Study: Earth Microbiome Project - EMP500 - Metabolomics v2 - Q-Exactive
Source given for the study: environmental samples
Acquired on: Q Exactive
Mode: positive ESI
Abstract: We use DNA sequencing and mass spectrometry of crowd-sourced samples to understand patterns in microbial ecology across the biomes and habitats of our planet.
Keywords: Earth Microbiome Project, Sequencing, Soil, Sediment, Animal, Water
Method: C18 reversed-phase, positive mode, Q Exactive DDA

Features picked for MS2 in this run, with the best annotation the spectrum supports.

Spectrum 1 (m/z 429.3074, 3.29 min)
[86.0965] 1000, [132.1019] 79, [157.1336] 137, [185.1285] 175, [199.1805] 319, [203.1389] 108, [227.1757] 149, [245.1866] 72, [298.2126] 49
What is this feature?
Likely formula C21H40N4O5 ([M+H]+, ion C21H41N4O5+). Likely class: Polypeptides. Estimated probability 0.99.
Peak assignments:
  m/z 86.0965 C5H12N+
  m/z 132.1019 C6H14NO2+
  m/z 157.1336 C8H17N2O+
  m/z 185.1285 C9H17N2O2+
  m/z 199.1805 C11H23N2O+
  m/z 203.1389 C9H19N2O3+
  m/z 227.1757 C12H23N2O2+
  m/z 245.1866 C12H25N2O3+
  m/z 298.2126 C15H28N3O3+

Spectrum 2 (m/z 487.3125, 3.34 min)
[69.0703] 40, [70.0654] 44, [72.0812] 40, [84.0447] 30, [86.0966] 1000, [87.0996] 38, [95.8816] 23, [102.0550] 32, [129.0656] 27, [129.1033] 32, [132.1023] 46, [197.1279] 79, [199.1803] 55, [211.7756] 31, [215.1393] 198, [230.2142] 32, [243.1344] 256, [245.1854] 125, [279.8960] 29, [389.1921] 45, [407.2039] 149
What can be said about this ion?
Likely formula C23H42N4O7 ([M+H]+, ion C23H43N4O7+). Estimated probability 0.94.
Peak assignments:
  m/z 69.0703 C5H9+
  m/z 70.0654 C4H8N+
  m/z 72.0812 C4H10N+
  m/z 86.0966 C5H12N+
  m/z 132.1023 C6H14NO2+
  m/z 197.1279 C10H17N2O2+
  m/z 199.1803 C11H23N2O+
  m/z 215.1393 C10H19N2O3+
  m/z 243.1344 C11H19N2O4+
  m/z 245.1854 C12H25N2O3+
Chance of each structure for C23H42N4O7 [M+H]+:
  6% CCC(C)C(N)C(=O)NC(CCC(=O)O)C(=O)NC(C(=O)NC(CC(C)C)C(=O)O)C(C)CC (in silico)
  5% CCC(C)C(N)C(=O)NC(CCC(=O)O)C(=O)NC(C(=O)NC(C(=O)O)C(C)CC)C(C)CC (in silico)
  89% not listed

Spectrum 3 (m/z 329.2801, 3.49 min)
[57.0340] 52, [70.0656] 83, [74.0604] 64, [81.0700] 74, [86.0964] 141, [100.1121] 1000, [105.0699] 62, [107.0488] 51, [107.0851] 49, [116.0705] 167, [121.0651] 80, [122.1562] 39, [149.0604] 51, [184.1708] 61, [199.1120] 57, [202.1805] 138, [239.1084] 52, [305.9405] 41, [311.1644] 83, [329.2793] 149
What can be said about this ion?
The ion is C18H37N2O3+. Estimated probability 0.95.
Peak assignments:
  m/z 57.0340 C3H5O+
  m/z 70.0656 C4H8N+
  m/z 74.0604 C3H8NO+
  m/z 81.0700 C6H9+
  m/z 86.0964 C5H12N+
  m/z 100.1121 C6H14N+
  m/z 105.0699 C8H9+
  m/z 107.0488 C7H7O+
  m/z 107.0851 C8H11+
  m/z 116.0705 C5H10NO2+
  m/z 121.0651 C8H9O+
  m/z 149.0604 C9H9O2+
  m/z 202.1805 C11H24NO2+
  m/z 329.2793 C18H37N2O3+ precursor

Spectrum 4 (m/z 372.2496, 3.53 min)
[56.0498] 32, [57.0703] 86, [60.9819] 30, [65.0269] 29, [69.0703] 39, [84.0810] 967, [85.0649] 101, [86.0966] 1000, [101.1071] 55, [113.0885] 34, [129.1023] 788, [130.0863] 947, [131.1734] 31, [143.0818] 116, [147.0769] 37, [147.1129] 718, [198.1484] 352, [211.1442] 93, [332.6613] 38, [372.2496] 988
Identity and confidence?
Likely formula C18H33N3O5 ([M+H]+, ion C18H34N3O5+). Estimated probability 0.98.
Peak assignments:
  m/z 57.0703 C4H9+
  m/z 84.0810 C5H10N+
  m/z 85.0649 C5H9O+
  m/z 86.0966 C5H12N+
  m/z 101.1071 C5H13N2+
  m/z 129.1023 C6H13N2O+
  m/z 130.0863 C6H12NO2+
  m/z 143.0818 C6H11N2O2+
  m/z 147.1129 C6H15N2O2+
  m/z 198.1484 C11H20NO2+
  m/z 211.1442 C11H19N2O2+
  m/z 372.2496 C18H34N3O5+ precursor

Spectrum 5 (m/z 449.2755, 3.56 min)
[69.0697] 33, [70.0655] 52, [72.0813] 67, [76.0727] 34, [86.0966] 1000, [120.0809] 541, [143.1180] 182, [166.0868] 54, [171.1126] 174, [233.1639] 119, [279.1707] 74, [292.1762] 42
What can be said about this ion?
Likely formula C23H36N4O5 ([M+H]+, ion C23H37N4O5+). Likely class: Polypeptides. Estimated probability 0.99.
Peak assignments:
  m/z 70.0655 C4H8N+
  m/z 72.0813 C4H10N+
  m/z 86.0966 C5H12N+
  m/z 120.0809 C8H10N+
  m/z 143.1180 C7H15N2O+
  m/z 166.0868 C9H12NO2+
  m/z 171.1126 C8H15N2O2+
  m/z 279.1707 C15H23N2O3+
